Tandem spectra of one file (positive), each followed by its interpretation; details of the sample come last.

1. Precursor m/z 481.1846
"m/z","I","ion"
"137.0596","100","C8H9O2+"
"265.0854","19","C17H13O3+"
"285.1120","11","C17H17O4+"
"297.1115","20","C18H17O4+"
Annotation: Ion formula probably C27H29O8+. Confidence 0.86. RT = 8.0 min

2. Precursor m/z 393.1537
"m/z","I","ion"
"73.0283","21","C3H5O2+"
"123.0438","4","C7H7O2+"
"125.0596","86","C7H9O2+"
"137.0598","25","C8H9O2+"
"149.0228","30","C8H5O3+"
"150.0263","8",""
"151.0389","100","C8H7O3+"
"151.0756","4","C9H11O2+"
"161.8001","4",""
"179.0700","74","C10H11O3+"
"187.0753","6","C12H11O2+"
"189.0902","5","C12H13O2+"
"197.0806","55","C10H13O4+"
"209.0806","5","C11H13O4+"
"217.9637","7",""
"291.1010","6","C19H15O3+"
Annotation: Composition C20H25O8+; not identified further. Confidence 1.00. RT = 8.0 min

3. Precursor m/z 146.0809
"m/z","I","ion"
"73.0644","5","C4H9O+ (C2H3NO2 lost)"
"82.0651","16","C5H8N+ (CH2O2 + H2O lost)"
"91.0538","4",""
"100.0755","93","C5H10NO+ (CH2O2 lost)"
"103.9554","32",""
"105.9537","36",""
"119.0490","12",""
"121.9659","8",""
"122.0191","7",""
"123.9643","15",""
"128.0703","4","C6H10NO2+ (H2O lost)"
"146.0809","100","C6H12NO3+ (precursor)"
Annotation: Likely formula C6H11NO3 ([M+H]+, ion C6H12NO3+). Confidence 0.97. RT = 8.1 min.
Possible structures for C6H11NO3 [M+H]+ (probability): CN1CC(O)CC1C(=O)O (0.06); O=C(O)C1CCC(O)CN1 (0.06); O=C(O)C1CC(O)CCN1 (0.03); not listed (0.85)

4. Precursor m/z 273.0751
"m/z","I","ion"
"123.0439","100","C7H7O2+"
"135.0439","7","C8H7O2+"
"147.0438","10","C9H7O2+"
"163.0387","13","C9H7O3+"
"227.0697","8","C14H11O3+ (CH2O2 lost)"
"245.0798","4","C14H13O4+ (CO lost)"
"255.0646","15","C15H11O4+ (H2O lost)"
"273.0754","20","C15H13O5+ (precursor)"
Annotation: Likely formula C15H12O5 ([M+H]+, ion C15H13O5+). Confidence 0.86. RT = 8.1 min

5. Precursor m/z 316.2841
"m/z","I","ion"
"123.0436","4",""
"137.0588","2",""
"149.0596","5",""
"280.2633","5","C18H34NO+ (2 H2O lost)"
"298.2734","38","C18H36NO2+ (H2O lost)"
"299.2758","4",""
"316.2836","100","C18H38NO3+ (precursor)"
Annotation: Likely formula C18H37NO3 ([M+H]+, ion C18H38NO3+). Confidence 0.94. RT = 8.1 min.
Possible structures for C18H37NO3 [M+H]+ (probability): Prosopine, CC(O)CCCCCCCCCCC1CCC(O)C(CO)N1 (0.30); 16-(2-hydroxyethylamino)hexadecanoic acid, O=C(O)CCCCCCCCCCCCCCCNCCO (0.04); not listed (0.66)

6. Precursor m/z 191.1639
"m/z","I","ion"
"57.0702","16","C4H9+"
"59.0493","100","C3H7O+"
"73.0646","9","C4H9O+"
"101.0597","10","C5H9O2+ (C5H14O lost)"
"105.9627","18",""
"149.0229","8",""
"149.9527","8",""
Annotation: Likely formula C10H22O3 ([M+H]+, ion C10H23O3+). Confidence 0.92. RT = 8.1 min.
Possible structures for C10H22O3 [M+H]+ (probability): 1-(1-butoxypropan-2-yloxy)propan-2-ol, CCCCOCC(C)OCC(C)O (0.20); 2-(2-butoxypropoxy)propan-1-ol, CCCCOC(C)COC(C)CO (0.04); not listed (0.76)

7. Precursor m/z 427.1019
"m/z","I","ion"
"123.0438","44","C7H7O2+"
"139.0385","10","C7H7O3+"
"147.0436","5","C9H7O2+"
"179.0336","8","C9H7O4+"
"233.0439","63","C12H9O5+"
"241.0491","6","C14H9O4+"
"245.0432","5","C13H9O5+"
"251.0546","7","C12H11O6+"
"257.0439","20","C14H9O5+"
"259.0597","6","C14H11O5+"
"269.0441","7","C15H9O5+"
"271.0593","6","C15H11O5+"
"273.0388","6","C14H9O6+"
"275.0544","24","C14H11O6+"
"287.0543","100","C15H11O6+"
"288.0573","8",""
"391.0805","4","C22H15O7+ (2 H2O lost)"
"409.0920","11","C22H17O8+ (H2O lost)"
Annotation: Composition C22H19O9+; not identified further. Confidence 0.99. RT = 8.1 min

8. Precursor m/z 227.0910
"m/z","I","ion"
"73.0281","23","C3H5O2+"
"109.1008","55","C8H13+"
"123.0438","68","C7H7O2+"
"135.0439","24","C8H7O2+ (C3H8O3 lost)"
"139.0389","34","C7H7O3+ (C4H8O2 lost)"
"140.0463","52","C7H8O3+•"
"149.0596","46","C9H9O2+ (C2H6O3 lost)"
"155.0697","72","C8H11O3+ (C3H4O2 lost)"
"156.0152","43",""
"160.9909","24",""
"165.0198","89",""
"167.0697","64","C9H11O3+ (C2H4O2 lost)"
"174.0252","44",""
"176.9859","27",""
"181.0493","100","C9H9O4+ (C2H6O lost)"
"194.9967","22",""
"206.9959","25",""
"209.0805","44","C11H13O4+ (H2O lost)"
Annotation: Likely formula C11H14O5 ([M+H]+, ion C11H15O5+). Confidence 0.99. RT = 8.1 min

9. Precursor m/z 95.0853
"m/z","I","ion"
"67.0542","81","C5H7+ (C2H4 lost)"
"77.0384","12",""
"95.0853","100","C7H11+ (precursor)"
Annotation: Composition C7H11+; not identified further. Possibly formed in the source. Confidence 0.99. RT = 8.1 min

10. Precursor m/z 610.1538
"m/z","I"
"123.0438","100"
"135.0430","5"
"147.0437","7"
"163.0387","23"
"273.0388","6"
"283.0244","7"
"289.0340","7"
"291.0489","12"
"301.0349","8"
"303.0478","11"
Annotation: No annotation. RT = 8.2 min

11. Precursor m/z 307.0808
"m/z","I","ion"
"123.0438","50","C7H7O2+"
"135.0439","11","C8H7O2+"
"137.0232","4","C7H5O3+"
"139.0387","100","C7H7O3+"
"147.0437","5","C9H7O2+"
"153.0179","5","C7H5O4+"
"163.0386","11","C9H7O3+"
"165.0543","4","C9H9O3+"
"179.0335","6","C9H7O4+"
"215.0697","16","C13H11O3+ (C2H4O4 lost)"
"243.0647","39","C14H11O4+ (CH2O2 + H2O lost)"
"244.0681","10",""
"271.0594","9","C15H11O5+ (2 H2O lost)"
Annotation: Likely formula C15H14O7 ([M+H]+, ion C15H15O7+). Confidence 0.96. RT = 8.2 min

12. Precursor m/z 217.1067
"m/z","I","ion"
"69.0699","12","C5H9+"
"83.0490","20","C5H7O+"
"89.0593","5","C4H9O2+"
"101.0597","9","C5H9O2+"
"111.0439","48","C6H7O2+"
"111.1166","8","C8H15+"
"129.0702","5",""
"155.0699","100","C8H11O3+ (C2H6O2 lost)"
"156.0733","6",""
"173.0805","80","C8H13O4+ (C2H4O lost)"
"174.0838","5",""
"199.0962","8","C10H15O4+ (H2O lost)"
"217.1063","57","C10H17O5+ (precursor)"
Annotation: Composition C10H17O5+; not identified further. Confidence 0.99. RT = 8.2 min

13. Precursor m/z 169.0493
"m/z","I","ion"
"65.0385","27","C5H5+"
"81.0697","32","C6H9+ (C2O4 lost)"
"93.0334","39","C6H5O+ (C2H4O3 lost)"
"93.0698","100",""
"95.0854","26",""
"107.0853","72",""
"109.0285","36","C6H5O2+ (C2H4O2 lost)"
"109.0644","21",""
"109.1012","28",""
"111.0439","35","C6H7O2+ (C2H2O2 lost)"
"123.1166","44",""
"125.0597","50","C7H9O2+ (CO2 lost)"
"128.9505","27",""
"133.1009","61",""
"141.0550","32","C7H9O3+ (CO lost)"
"151.0389","53","C8H7O3+ (H2O lost)"
"155.0338","53","C7H7O4+ (CH2 lost)"
"169.0495","48","C8H9O4+ (precursor)"
Annotation: Likely formula C8H8O4 ([M+H]+, ion C8H9O4+). Confidence 0.93. RT = 8.2 min

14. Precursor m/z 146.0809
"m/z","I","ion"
"62.9290","4",""
"64.9271","7",""
"82.0649","15","C5H8N+ (CH2O2 + H2O lost)"
"100.0755","100","C5H10NO+ (CH2O2 lost)"
"103.9554","29",""
"104.0084","10",""
"105.9537","42",""
"119.0489","11",""
"121.9657","9",""
"122.0187","8",""
"123.9640","17",""
"124.0146","7",""
"146.0808","100","C6H12NO3+ (precursor)"
Annotation: Likely formula C6H11NO3 ([M+H]+, ion C6H12NO3+). Class: Carboxylic acids and derivatives. Confidence 0.98. RT = 8.2 min.
Possible structures for C6H11NO3 [M+H]+ (probability): CN1CC(O)CC1C(=O)O (0.06); O=C(O)C1CCC(O)CN1 (0.06); O=C(O)C1CC(O)CCN1 (0.03); not listed (0.85)

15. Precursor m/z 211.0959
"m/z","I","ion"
"81.0333","7","C5H5O+"
"91.0541","6","C7H7+"
"95.0488","8","C6H7O+"
"105.0334","48","C7H5O+"
"107.0491","8","C7H7O+"
"119.0490","7","C8H7O+ (C3H8O3 lost)"
"123.0440","7","C7H7O2+ (C4H8O2 lost)"
"137.0599","35","C8H9O2+ (C3H6O2 lost)"
"149.0593","100","C9H9O2+ (C2H6O2 lost)"
"150.0626","6",""
"151.0384","26","C8H7O3+ (C3H8O lost)"
"151.0755","22","C9H11O2+ (C2H4O2 lost)"
"165.0546","34","C9H9O3+ (C2H6O lost)"
"167.0698","81","C9H11O3+ (C2H4O lost)"
"181.0861","19","C10H13O3+ (CH2O lost)"
"193.0494","24",""
"193.0856","32","C11H13O3+ (H2O lost)"
"211.0956","51","C11H15O4+ (precursor)"
Annotation: Composition C11H15O4+; not identified further. Confidence 0.99. RT = 8.2 min

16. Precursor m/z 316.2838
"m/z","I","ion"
"107.0484","3","C7H7O+"
"137.0601","2",""
"149.0595","12",""
"177.0551","2",""
"190.8778","2",""
"209.0802","3",""
"280.2621","2","C18H34NO+ (2 H2O lost)"
"297.2602","2",""
"298.2737","41","C18H36NO2+ (H2O lost)"
"299.2754","3",""
"303.9262","2",""
"316.2834","100","C18H38NO3+ (precursor)"
Annotation: Composition C18H38NO3+; not identified further. Confidence 0.98. RT = 8.3 min.
Possible structures for C18H37NO3 [M+H]+ (probability): Prosopine, CC(O)CCCCCCCCCCC1CCC(O)C(CO)N1 (0.20); CCCCCCCCCCCCCC(O)CC(=O)NCCO (in silico) (0.04); not listed (0.76)

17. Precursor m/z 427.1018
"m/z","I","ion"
"123.0437","51","C7H7O2+"
"139.0390","18","C7H7O3+"
"147.0436","7","C9H7O2+"
"165.0540","5","C9H9O3+"
"179.0336","11","C9H7O4+"
"233.0439","94","C12H9O5+"
"234.0480","8",""
"241.0504","6",""
"247.0605","6","C13H11O5+"
"251.0545","10","C12H11O6+"
"257.0437","31","C14H9O5+"
"259.0594","19","C14H11O5+"
"271.0603","6","C15H11O5+"
"275.0543","32","C14H11O6+"
"287.0544","100","C15H11O6+"
"288.0587","7",""
"299.0549","5","C16H11O6+"
"409.0874","10",""
Annotation: Composition C22H19O9+; not identified further. Confidence 0.99. RT = 8.3 min

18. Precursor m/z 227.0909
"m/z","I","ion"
"73.0282","10","C3H5O2+"
"93.0697","11","C7H9+"
"99.9691","9",""
"107.0490","30","C7H7O+"
"107.0855","8","C8H11+"
"109.1010","21","C8H13+"
"113.9632","19",""
"123.0442","19","C7H7O2+"
"123.0799","8","C8H11O+"
"140.0463","56","C7H8O3+•"
"149.0593","35","C9H9O2+ (C2H6O3 lost)"
"149.1330","8",""
"155.0699","73","C8H11O3+ (C3H4O2 lost)"
"167.0698","72","C9H11O3+ (C2H4O2 lost)"
"170.0568","62","C8H10O4+•"
"177.0544","21","C10H9O3+ (CH6O2 lost)"
"181.0492","100","C9H9O4+ (C2H6O lost)"
"209.0802","34","C11H13O4+ (H2O lost)"
Annotation: Likely formula C11H14O5 ([M+H]+, ion C11H15O5+). Confidence 0.96. RT = 8.3 min.
Possible structures for C11H14O5 [M+H]+ (probability): COc1cc(C(=O)CCO)cc(OC)c1O (0.19); not listed (0.81)

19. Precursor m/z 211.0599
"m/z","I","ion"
"79.0539","7","C6H7+"
"81.0333","6","C5H5O+"
"91.0538","8","C7H7+"
"93.0697","6","C7H9+"
"95.0491","6","C6H7O+"
"105.0331","50","C7H5O+"
"107.0486","27","C7H7O+"
"123.0436","6","C7H7O2+ (C3H4O3 lost)"
"137.0594","25","C8H9O2+ (C2H2O3 lost)"
"149.0594","100","C9H9O2+ (CH2O3 lost)"
"150.0630","15",""
"151.0386","26","C8H7O3+ (C2H4O2 lost)"
"151.0747","8",""
"165.0542","31","C9H9O3+ (CH2O2 lost)"
"167.0701","72","C9H11O3+ (CO2 lost)"
"193.0492","36","C10H9O4+ (H2O lost)"
"193.0856","20",""
"211.0604","49","C10H11O5+ (precursor)"
Annotation: Composition C10H11O5+; not identified further. Confidence 1.00. RT = 8.3 min

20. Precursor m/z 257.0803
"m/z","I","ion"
"74.8891","6",""
"107.0488","100","C7H7O+"
"119.0486","6","C8H7O+"
"137.0231","34","C7H5O3+"
"147.0438","9","C9H7O2+"
"153.0183","12","C7H5O4+"
"181.0866","7",""
"210.8703","5",""
"211.0753","9","C14H11O2+ (CH2O2 lost)"
"215.7907","6",""
"239.0711","19",""
"257.0801","56","C15H13O4+ (precursor)"
Annotation: Composition C15H13O4+; not identified further. Confidence 0.99. RT = 8.3 min.
Possible structures (probability): 5-hydroxy-3-(4-hydroxyphenyl)-2,3-dihydrochromen-4-one, O=C1c2c(O)cccc2OCC1c1ccc(O)cc1 as [M+H]+ (0.30); Dihydrodaidzein, O=C1c2ccc(O)cc2OCC1c1ccc(O)cc1 as [M+H]+ (0.08); 4,2',4',alpha-Tetrahydroxydihydrochalcone, O=C(c1ccc(O)cc1O)C(O)Cc1ccc(O)cc1 as [M+H-H2O]+ (0.04); not listed (0.58)

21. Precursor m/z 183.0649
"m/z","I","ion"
"77.0384","23","C6H5+ phenyl"
"95.0490","100","C6H7O+ (C3H4O3 lost)"
"96.0523","4",""
"97.9686","6",""
"113.9635","6",""
"123.0438","67","C7H7O2+ (C2H4O2 lost)"
"140.0466","28","C7H8O3+•"
"155.0700","37","C8H11O3+ (CO lost)"
"183.0650","8","C9H11O4+ (precursor)"
Annotation: C9H10O4, seen as [M+H]+. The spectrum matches Syringaldehyde, COc1cc(C=O)cc(OC)c1O (MSI level 2). RT = 8.4 min

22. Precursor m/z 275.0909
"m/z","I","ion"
"107.0490","5","C7H7O+"
"123.0439","15","C7H7O2+"
"131.0490","10","C9H7O+"
"139.0388","100","C7H7O3+"
"140.0421","4",""
"149.0596","18","C9H9O2+"
"165.0544","6","C9H9O3+"
Annotation: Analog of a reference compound (O=C1c2cc(O)cc(O)c2OCC1c1ccc(O)c(O)c1); mass difference -13.9793, +H2 -O. Formula C15H14O5, [M+H]+. Most simply a carbonyl reduced to CH2, position undetermined. Treat the relationship as a lead only. RT = 8.4 min

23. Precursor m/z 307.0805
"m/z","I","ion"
"107.0488","5","C7H7O+"
"123.0438","100","C7H7O2+"
"125.0233","4","C6H5O3+"
"135.0437","20","C8H7O2+"
"139.0387","73","C7H7O3+"
"151.0387","4","C8H7O3+"
"153.0178","14","C7H5O4+"
"163.0387","25","C9H7O3+"
"165.0540","5","C9H9O3+"
"215.0699","21","C13H11O3+ (C2H4O4 lost)"
"225.0542","5","C14H9O3+ (CH6O4 lost)"
"243.0647","48","C14H11O4+ (CH2O2 + H2O lost)"
"244.0684","13",""
"261.0753","5","C14H13O5+ (CH2O2 lost)"
"271.0598","12","C15H11O5+ (2 H2O lost)"
Annotation: Composition C15H15O7+; not identified further. Confidence 1.00. RT = 8.4 min

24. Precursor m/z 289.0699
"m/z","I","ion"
"107.0489","51","C7H7O+"
"135.0438","10","C8H7O2+"
"153.0179","90","C7H5O4+"
"154.0214","5",""
"195.0284","5","C9H7O5+ (piece *C1Oc2cc(O)cc(O)c2C(=O)C1O)"
"197.0593","6","C13H9O2+ (C2H4O4 lost)"
"215.0697","100","C13H11O3+ (C2H2O3 lost)"
"216.0733","8",""
"225.0542","16","C14H9O3+ (CH2O2 + H2O lost)"
"243.0647","47","C14H11O4+ (CH2O2 lost)"
"244.0682","4",""
"271.0595","10","C15H11O5+ (H2O lost)"
Annotation: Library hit: Dihydrokaempferol; C15H12O6; [M+H]+; O=C1c2c(O)cc(O)cc2OC(c2ccc(O)cc2)C1O. RT = 8.4 min

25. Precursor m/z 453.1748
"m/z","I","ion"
"73.0282","11","C3H5O2+"
"123.0437","23","C7H7O2+"
"139.0388","5","C7H7O3+"
"140.0466","39","C7H8O3+•"
"149.0596","12","C9H9O2+"
"153.0182","11","C7H5O4+"
"153.0546","4","C8H9O3+"
"153.0904","4","C9H13O2+"
"155.0700","100","C8H11O3+"
"167.0703","5","C9H11O3+"
"177.0540","18","C10H9O3+"
"181.0492","44","C9H9O4+"
"181.0856","16","C10H13O3+"
"191.0701","9","C11H11O3+"
"209.0803","39","C11H13O4+"
"225.0750","5","C11H13O5+"
"227.0909","33","C11H15O5+"
Annotation: Composition C22H29O10+; not identified further. Confidence 1.00. RT = 8.4 min

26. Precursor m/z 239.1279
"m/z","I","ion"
"59.0494","36","C3H7O+"
"91.0541","8","C7H7+"
"103.0756","5","C5H11O2+"
"105.0335","100","C7H5O+"
"105.9962","4",""
"107.0488","5","C7H7O+"
"119.0855","5","C9H11+"
"123.0437","6","C7H7O2+"
"140.0468","5",""
"146.1087","5",""
"163.0751","76","C10H11O2+ (C3H8O2 lost)"
"164.0775","5",""
"184.0732","5",""
"224.0300","6",""
Annotation: Likely formula C13H18O4 ([M+H]+, ion C13H19O4+). Confidence 0.98. RT = 8.4 min.
Possible structures for C13H18O4 [M+H]+ (probability): 2-[2-(2-methoxyethoxy)ethoxy]-1-phenylethanone, COCCOCCOCC(=O)c1ccccc1 (0.14); 1-(2-hydroxypropoxy)propan-2-yl benzoate, CC(O)COCC(C)OC(=O)c1ccccc1 (0.09); not listed (0.77)

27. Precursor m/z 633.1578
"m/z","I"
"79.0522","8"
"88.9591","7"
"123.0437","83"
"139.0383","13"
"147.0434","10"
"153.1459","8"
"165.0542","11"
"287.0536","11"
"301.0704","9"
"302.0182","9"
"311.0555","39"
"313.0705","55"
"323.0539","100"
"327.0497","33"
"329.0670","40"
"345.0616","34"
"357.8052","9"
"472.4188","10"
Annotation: No confident match or formula. RT = 8.4 min

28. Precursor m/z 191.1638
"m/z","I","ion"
"57.0701","18","C4H9+"
"59.0493","100","C3H7O+"
"60.0525","5",""
"73.0648","9","C4H9O+"
"101.0594","12","C5H9O2+ (C5H14O lost)"
"105.9627","12",""
"119.0490","4",""
"149.0235","8",""
"149.9525","6",""
Annotation: Likely formula C10H22O3 ([M+H]+, ion C10H23O3+). Confidence 0.91. RT = 8.4 min.
Possible structures for C10H22O3 [M+H]+ (probability): 1-(1-butoxypropan-2-yloxy)propan-2-ol, CCCCOCC(C)OCC(C)O (0.20); 2-(2-butoxypropoxy)propan-1-ol, CCCCOC(C)COC(C)CO (0.04); not listed (0.76)

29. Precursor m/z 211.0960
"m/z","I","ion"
"81.0335","9","C5H5O+"
"87.0438","35","C4H7O2+"
"91.0336","4",""
"95.0491","19","C6H7O+"
"95.0852","8","C7H11+"
"105.0334","52","C7H5O+"
"107.0482","5","C7H7O+"
"113.0606","4",""
"123.0440","9","C7H7O2+ (C4H8O2 lost)"
"125.0595","9","C7H9O2+ (C4H6O2 lost)"
"137.0595","11","C8H9O2+ (C3H6O2 lost)"
"149.0594","100","C9H9O2+ (C2H6O2 lost)"
"151.0397","6",""
"151.0748","5","C9H11O2+ (C2H4O2 lost)"
"153.0888","5",""
"165.0553","5","C9H9O3+ (C2H6O lost)"
"167.0696","38","C9H11O3+ (C2H4O lost)"
"211.0950","14","C11H15O4+ (precursor)"
Annotation: Likely formula C11H14O4 ([M+H]+, ion C11H15O4+). Confidence 0.91. RT = 8.4 min.
Possible structures for C11H14O4 [M+H]+ (probability): 2-(2-Hydroxyethoxy)ethyl benzoate, O=C(OCCOCCO)c1ccccc1 (0.20); 2-methoxy-4-(2-methyl-1,3-dioxolan-2-yl)phenol, COc1cc(C2(C)OCCO2)ccc1O (0.04); not listed (0.76)

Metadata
Organisms in the study include: Aspergillaceae sp., Meruliaceae sp.
MS platform: Q Exactive Plus
This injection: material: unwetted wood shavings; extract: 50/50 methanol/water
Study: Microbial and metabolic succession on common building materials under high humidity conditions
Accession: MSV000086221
